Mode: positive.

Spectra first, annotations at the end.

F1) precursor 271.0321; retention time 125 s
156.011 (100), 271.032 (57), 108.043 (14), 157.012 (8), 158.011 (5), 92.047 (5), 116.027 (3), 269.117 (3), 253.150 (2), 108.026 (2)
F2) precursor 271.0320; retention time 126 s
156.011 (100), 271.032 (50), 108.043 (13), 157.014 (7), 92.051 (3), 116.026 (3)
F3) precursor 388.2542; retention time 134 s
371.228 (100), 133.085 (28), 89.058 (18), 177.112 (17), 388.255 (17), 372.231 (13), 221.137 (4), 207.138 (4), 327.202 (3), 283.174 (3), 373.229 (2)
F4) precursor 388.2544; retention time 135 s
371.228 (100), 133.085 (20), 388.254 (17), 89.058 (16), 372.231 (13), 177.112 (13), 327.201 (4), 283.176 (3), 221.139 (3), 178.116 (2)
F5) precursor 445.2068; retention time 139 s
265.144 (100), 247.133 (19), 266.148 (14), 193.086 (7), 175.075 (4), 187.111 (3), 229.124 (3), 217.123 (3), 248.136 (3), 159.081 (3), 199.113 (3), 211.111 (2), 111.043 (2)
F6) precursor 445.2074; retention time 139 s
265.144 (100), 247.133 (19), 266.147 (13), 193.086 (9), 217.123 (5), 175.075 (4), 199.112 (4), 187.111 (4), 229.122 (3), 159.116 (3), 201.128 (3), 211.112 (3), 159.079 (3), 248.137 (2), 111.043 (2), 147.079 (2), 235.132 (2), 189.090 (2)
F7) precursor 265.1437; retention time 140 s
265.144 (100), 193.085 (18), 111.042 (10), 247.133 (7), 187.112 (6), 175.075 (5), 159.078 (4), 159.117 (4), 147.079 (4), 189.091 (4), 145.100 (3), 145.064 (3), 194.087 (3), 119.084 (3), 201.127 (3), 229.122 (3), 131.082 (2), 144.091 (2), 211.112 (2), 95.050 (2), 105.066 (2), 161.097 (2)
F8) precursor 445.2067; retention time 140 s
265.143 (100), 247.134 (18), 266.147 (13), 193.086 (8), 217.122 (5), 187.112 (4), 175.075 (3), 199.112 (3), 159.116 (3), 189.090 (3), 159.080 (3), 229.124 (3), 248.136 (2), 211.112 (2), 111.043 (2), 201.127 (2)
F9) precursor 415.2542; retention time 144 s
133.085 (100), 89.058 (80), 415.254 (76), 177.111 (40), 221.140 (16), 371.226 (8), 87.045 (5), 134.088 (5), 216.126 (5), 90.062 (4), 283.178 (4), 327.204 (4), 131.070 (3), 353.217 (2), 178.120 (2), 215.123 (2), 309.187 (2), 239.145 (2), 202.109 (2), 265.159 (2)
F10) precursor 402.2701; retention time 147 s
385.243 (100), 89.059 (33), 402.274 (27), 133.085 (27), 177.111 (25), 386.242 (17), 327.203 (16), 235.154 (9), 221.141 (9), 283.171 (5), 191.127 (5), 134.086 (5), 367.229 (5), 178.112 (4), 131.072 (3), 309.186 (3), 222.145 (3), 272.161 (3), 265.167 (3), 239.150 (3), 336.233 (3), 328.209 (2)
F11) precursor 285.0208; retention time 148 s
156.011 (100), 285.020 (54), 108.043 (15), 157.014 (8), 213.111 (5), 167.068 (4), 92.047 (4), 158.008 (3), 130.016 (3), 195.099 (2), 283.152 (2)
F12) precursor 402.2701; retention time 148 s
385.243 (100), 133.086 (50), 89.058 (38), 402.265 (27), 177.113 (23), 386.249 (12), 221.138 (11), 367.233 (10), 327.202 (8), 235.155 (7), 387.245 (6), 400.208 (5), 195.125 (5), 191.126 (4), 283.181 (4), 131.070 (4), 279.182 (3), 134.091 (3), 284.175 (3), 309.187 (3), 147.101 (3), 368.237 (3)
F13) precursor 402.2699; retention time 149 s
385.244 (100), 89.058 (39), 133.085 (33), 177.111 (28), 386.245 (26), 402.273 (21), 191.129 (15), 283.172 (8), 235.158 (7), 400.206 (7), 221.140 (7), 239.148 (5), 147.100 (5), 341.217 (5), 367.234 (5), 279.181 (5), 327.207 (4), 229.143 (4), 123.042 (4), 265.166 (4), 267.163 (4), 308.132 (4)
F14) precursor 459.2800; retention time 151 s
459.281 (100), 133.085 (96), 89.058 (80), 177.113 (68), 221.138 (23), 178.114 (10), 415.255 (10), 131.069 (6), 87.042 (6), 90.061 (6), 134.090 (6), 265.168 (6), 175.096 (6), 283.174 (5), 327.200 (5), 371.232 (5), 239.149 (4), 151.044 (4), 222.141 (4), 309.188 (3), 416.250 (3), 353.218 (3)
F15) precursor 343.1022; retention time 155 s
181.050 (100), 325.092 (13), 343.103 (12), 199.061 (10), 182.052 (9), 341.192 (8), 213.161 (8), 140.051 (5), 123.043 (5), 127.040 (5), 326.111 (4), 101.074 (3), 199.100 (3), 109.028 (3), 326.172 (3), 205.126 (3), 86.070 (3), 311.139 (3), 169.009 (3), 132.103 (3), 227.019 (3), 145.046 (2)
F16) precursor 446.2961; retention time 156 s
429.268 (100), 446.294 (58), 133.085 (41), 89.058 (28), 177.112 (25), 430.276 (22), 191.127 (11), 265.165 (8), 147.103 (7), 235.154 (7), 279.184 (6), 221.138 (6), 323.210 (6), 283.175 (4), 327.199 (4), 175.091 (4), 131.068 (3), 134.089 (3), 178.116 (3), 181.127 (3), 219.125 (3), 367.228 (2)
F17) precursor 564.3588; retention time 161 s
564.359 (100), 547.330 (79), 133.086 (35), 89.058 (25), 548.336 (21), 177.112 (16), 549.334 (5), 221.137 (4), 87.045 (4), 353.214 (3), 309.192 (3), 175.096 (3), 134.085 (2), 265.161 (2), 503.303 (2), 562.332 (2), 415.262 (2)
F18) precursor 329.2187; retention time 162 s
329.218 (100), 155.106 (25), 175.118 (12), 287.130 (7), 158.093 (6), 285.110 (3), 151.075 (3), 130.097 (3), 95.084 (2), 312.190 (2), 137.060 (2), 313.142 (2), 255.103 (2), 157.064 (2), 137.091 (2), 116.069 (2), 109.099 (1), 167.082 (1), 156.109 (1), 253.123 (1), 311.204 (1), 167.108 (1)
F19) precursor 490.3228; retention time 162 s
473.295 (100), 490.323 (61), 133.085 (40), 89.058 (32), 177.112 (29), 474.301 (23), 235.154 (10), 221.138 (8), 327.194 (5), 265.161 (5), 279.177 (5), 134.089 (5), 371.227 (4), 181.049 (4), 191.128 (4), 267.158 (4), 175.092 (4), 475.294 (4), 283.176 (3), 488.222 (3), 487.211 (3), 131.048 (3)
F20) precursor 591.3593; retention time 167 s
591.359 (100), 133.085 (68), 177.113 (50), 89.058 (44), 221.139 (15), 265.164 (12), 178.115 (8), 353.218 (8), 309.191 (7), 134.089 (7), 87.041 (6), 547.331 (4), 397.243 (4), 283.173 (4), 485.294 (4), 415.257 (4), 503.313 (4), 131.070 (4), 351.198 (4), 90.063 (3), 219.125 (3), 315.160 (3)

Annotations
F1 (271.0321): Putatively sulfamethizole (C9H10N4O2S2, [M+H]+): Cc1nnc(NS(=O)(=O)c2ccc(N)cc2)s1. Compound class: Benzene and substituted derivatives.
Fragment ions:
271.032 C9H11N4O2S2+ precursor
156.011 C6H6NO2S+ (piece *S(=O)(=O)c1ccc(N)cc1)
116.027 C3H6N3S+
108.043 C4H4N4+•
F2 (271.0320): Putatively sulfamethizole (C9H10N4O2S2, [M+H]+): Cc1nnc(NS(=O)(=O)c2ccc(N)cc2)s1.
Fragment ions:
271.032 C9H11N4O2S2+ precursor
156.011 C6H6NO2S+ (piece *S(=O)(=O)c1ccc(N)cc1)
108.043 C4H4N4+•
F3 (388.2542): C16H34O9, seen as [M+NH4]+; assigned to Octaethylene glycol, OCCOCCOCCOCCOCCOCCOCCOCCO. Class: Organooxygen compounds.
Candidates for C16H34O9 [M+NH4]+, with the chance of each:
Octaethylene glycol, OCCOCCOCCOCCOCCOCCOCCOCCO 0.90
something else 0.10
Fragment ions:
388.255 C16H38NO9+ precursor
371.228 C16H35O9+
133.085 C6H13O3+ (piece *CCOCCOCCO)
F4 (388.2544): C16H34O9, seen as [M+NH4]+; assigned to Octaethylene glycol, OCCOCCOCCOCCOCCOCCOCCOCCO. Class: Organooxygen compounds.
Candidates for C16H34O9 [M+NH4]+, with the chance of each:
Octaethylene glycol, OCCOCCOCCOCCOCCOCCOCCOCCO 0.90
something else 0.10
Fragment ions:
388.254 C16H38NO9+ precursor
371.228 C16H35O9+
133.085 C6H13O3+ (piece *CCOCCOCCO)
F5 (445.2068): [M+H]+ of C21H32O10; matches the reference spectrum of CC(C=CC1(O)C2(C)COC1(C)CC(OC1OC(CO)C(O)C(O)C1O)C2)=CC(=O)O. No standard was run, so an isomer is possible. Belongs to Lipids and lipid-like molecules > Prenol lipids.
Fragment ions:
265.144 C15H21O4+
247.133 C15H19O3+
217.123 C14H17O2+
211.111 C15H15O+
193.086 C11H13O3+
187.111 C13H15O+
F6 (445.2074): Level 2: C21H32O10 | [M+H]+ | CC(C=CC1(O)C2(C)COC1(C)CC(OC1OC(CO)C(O)C(O)C1O)C2)=CC(=O)O Stereochemistry is not determined.
Fragment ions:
265.144 C15H21O4+
247.133 C15H19O3+
235.132 C14H19O3+
229.122 C15H17O2+
217.123 C14H17O2+
199.112 C14H15O+
193.086 C11H13O3+
187.111 C13H15O+
111.043 C6H7O2+
F7 (265.1437): Ion formula C15H21O4+; adduct and structure open.
Fragment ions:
265.144 C15H21O4+ precursor
247.133 C15H19O3+
229.122 C15H17O2+
211.112 C15H15O+
201.127 C14H17O+
193.085 C11H13O3+
189.091 C12H13O2+
187.112 C13H15O+
175.075 C11H11O2+
159.117 C12H15+
145.064 C10H9O+
119.084 C9H11+
95.050 C6H7O+
F8 (445.2067): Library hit: CC(C=CC1(O)C2(C)COC1(C)CC(OC1OC(CO)C(O)C(O)C1O)C2)=CC(=O)O; C21H32O10; [M+H]+. A positional isomer or stereoisomer could give the same spectrum.
Fragment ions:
265.143 C15H21O4+
217.122 C14H17O2+
211.112 C15H15O+
201.127 C14H17O+
199.112 C14H15O+
193.086 C11H13O3+
189.090 C12H13O2+
175.075 C11H11O2+
159.116 C12H15+
159.080 C11H11O+
111.043 C6H7O2+
F9 (415.2542): Putatively Nonaethylene glycol (C18H38O10, [M+H]+): O(CCOCCOCCO)CCOCCOCCOCCOCCOCCO.
Fragment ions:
415.254 C18H39O10+ precursor
371.226 C16H35O9+
353.217 C16H33O8+ (piece *CCOCCOCCOCCOCCOCCOCCOCCO)
133.085 C6H13O3+ (piece *CCOCCOCCO)
131.070 C6H11O3+
87.045 C4H7O2+
F10 (402.2701): Ion C17H40NO9+, likely [M+NH4]+ of C17H36O9; structure open.
Candidates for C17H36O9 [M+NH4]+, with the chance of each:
CC(O)COCCOCCOCCOCCOCCOCCOCCO 0.15
COCCOCCOCCOCCOCCOCCOCCOCCO 0.10
OCCCOCCOCCOCCOCCOCCOCCOCCO (in silico) 0.09
something else 0.66
Fragment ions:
402.274 C17H40NO9+ precursor
385.243 C17H37O9+
191.127 C9H19O4+
133.085 C6H13O3+
89.059 C4H9O2+
F11 (285.0208): Sulfachloropyridazine, C10H9ClN4O2S, [M+H]+, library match (level 2). SMILES S(=O)(=O)(Nc1ccc(Cl)nn1)c1ccc(N)cc1 The isomer Sulfaclozine (Nc1ccc(S(=O)(=O)Nc2cncc(Cl)n2)cc1) fits about as well. (Benzenoids > Benzene and substituted derivatives).
Fragment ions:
285.020 C10H10ClN4O2S+ precursor
156.011 C6H6NO2S+
130.016 C4H5ClN3+
108.043 C4H4N4+•
F12 (402.2701): Ion formula C17H40NO9+; adduct and structure open. This ion alone may not settle the call.
Fragment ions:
402.265 C17H40NO9+ precursor
385.243 C17H37O9+
367.233 C17H35O8+
327.202 C14H31O8+
221.138 C10H21O5+
133.086 C6H13O3+
F13 (402.2699): Ion formula C17H40NO9+; adduct and structure open. This ion alone may not settle the call.
Fragment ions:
402.273 C17H40NO9+ precursor
385.244 C17H37O9+
341.217 C15H33O8+
239.148 C10H23O6+
133.085 C6H13O3+
F14 (459.2800): Neutral formula C20H42O11 ([M+H]+); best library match decaethylene glycol, SMILES OCCOCCOCCOCCOCCOCCOCCOCCOCCOCCO. Belongs to Organooxygen compounds.
Fragment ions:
459.281 C20H43O11+ precursor
327.200 C14H31O8+ (piece *OCCOCCOCCOCCOCCOCCOCCO)
239.149 C10H23O6+ (piece *OCCOCCOCCOCCOCCO)
221.138 C10H21O5+ (piece *CCOCCOCCOCCOCCO)
175.096 C8H15O4+
133.085 C6H13O3+ (piece *CCOCCOCCO)
F15 (343.1022): Ion formula C15H19O9+; adduct and structure open.
Fragment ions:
343.103 C15H19O9+ precursor
325.092 C15H17O8+
199.061 C9H11O5+
181.050 C9H9O4+
123.043 C7H7O2+
F16 (446.2961): Ion C19H44NO10+, likely [M+NH4]+ of C19H40O10; structure open. Class: Organooxygen compounds.
Candidates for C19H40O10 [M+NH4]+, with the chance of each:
CC(O)COCCOCCOCCOCCOCCOCCOCCOCCO 0.24
nonaethylene glycol monomethyl ether, COCCOCCOCCOCCOCCOCCOCCOCCOCCO 0.09
OCCCOCCOCCOCCOCCOCCOCCOCCOCCO (in silico) 0.05
something else 0.62
Fragment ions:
446.294 C19H44NO10+ precursor
429.268 C19H41O10+
283.175 C12H27O7+
235.154 C11H23O5+
221.138 C10H21O5+
191.127 C9H19O4+
133.085 C6H13O3+
F17 (564.3588): C24H50O13, seen as [M+NH4]+; assigned to dodecaethylene glycol, OCCOCCOCCOCCOCCOCCOCCOCCOCCOCCOCCOCCO. Class: Organooxygen compounds.
Candidates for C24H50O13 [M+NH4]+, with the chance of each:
dodecaethylene glycol, OCCOCCOCCOCCOCCOCCOCCOCCOCCOCCOCCOCCO 0.96
something else 0.04
Fragment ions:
564.359 C24H54NO13+ precursor
547.330 C24H51O13+
133.086 C6H13O3+ (piece *CCOCCOCCO)
87.045 C4H7O2+
F18 (329.2187): Ion C15H29N4O4+, likely [M+H]+ of C15H28N4O4; structure open. Class: Carboxylic acids and derivatives.
Fragment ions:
329.218 C15H29N4O4+ precursor
312.190 C15H26N3O4+
175.118 C6H15N4O2+
158.093 C6H12N3O2+
155.106 C9H15O2+
151.075 C9H11O2+
137.091 C4H13N2O3+
137.060 C8H9O2+
130.097 C5H12N3O+
F19 (490.3228): Ion C21H48NO11+, likely [M+NH4]+ of C21H44O11; structure open.
Candidates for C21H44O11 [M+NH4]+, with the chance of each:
COCCOCCOCCOCCOCCOCCOCCOCCOCCOCCO 0.20
CC(O)COCCOCCOCCOCCOCCOCCOCCOCCOCCO 0.16
OCCCOCCOCCOCCOCCOCCOCCOCCOCCOCCO (in silico) 0.06
something else 0.58
Fragment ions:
490.323 C21H48NO11+ precursor
473.295 C21H45O11+
371.227 C16H35O9+
235.154 C11H23O5+
221.138 C10H21O5+
191.128 C9H19O4+
181.049 C9H9O4+
133.085 C6H13O3+
F20 (591.3593): C26H54O14, seen as [M+H]+; assigned to HO-PEG13-OH, OCCOCCOCCOCCOCCOCCOCCOCCOCCOCCOCCOCCOCCO.
Candidates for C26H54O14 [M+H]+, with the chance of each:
HO-PEG13-OH, OCCOCCOCCOCCOCCOCCOCCOCCOCCOCCOCCOCCOCCO 0.91
something else 0.09
Fragment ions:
591.359 C26H55O14+ precursor
547.331 C24H51O13+
485.294 C22H45O11+ (piece *CCOCCOCCOCCOCCOCCOCCOCCOCCOCCOCCO)
397.243 C18H37O9+ (piece *CCOCCOCCOCCOCCOCCOCCOCCOCCO)
353.218 C16H33O8+ (piece *CCOCCOCCOCCOCCOCCOCCOCCO)
309.191 C14H29O7+ (piece *CCOCCOCCOCCOCCOCCOCCO)
265.164 C12H25O6+ (piece *CCOCCOCCOCCOCCOCCO)
221.139 C10H21O5+ (piece *CCOCCOCCOCCOCCO)
133.085 C6H13O3+ (piece *CCOCCOCCO)
131.070 C6H11O3+
